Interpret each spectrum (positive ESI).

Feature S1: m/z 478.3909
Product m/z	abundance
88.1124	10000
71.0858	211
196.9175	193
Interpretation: Ion formula C29H52NO4+; adduct and structure open. Retention time: 11.5 min. CE 30.
Peak assignments: 88.1124 C5H14N+

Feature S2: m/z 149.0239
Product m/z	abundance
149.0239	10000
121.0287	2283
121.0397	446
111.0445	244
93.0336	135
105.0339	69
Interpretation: Ion formula C8H5O3+; adduct and structure open. Possibly formed in the source. Retention time: 11.5 min. CE 30.
Peak assignments: 93.0336 C6H5O+ loss of C2O2; 121.0287 C7H5O2+ loss of CO; 149.0239 C8H5O3+ precursor

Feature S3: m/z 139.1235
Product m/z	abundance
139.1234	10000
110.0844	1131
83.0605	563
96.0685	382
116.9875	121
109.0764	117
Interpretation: Likely formula C8H14N2 ([M+H]+, ion C8H15N2+). Retention time: 11.6 min. CE 30.
Peak assignments: 83.0605 C4H7N2+ loss of C4H8; 109.0764 C6H9N2+ loss of C2H6; 139.1234 C8H15N2+ precursor

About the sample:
Sample origin: Homo sapiens
MS platform: Thermo Q Exactive Plus Orbitrap
Time: time point 10
Material: jejunum lumen supernatant
Method: CSH, positive mode
Run details: factor: Time point 10
Study: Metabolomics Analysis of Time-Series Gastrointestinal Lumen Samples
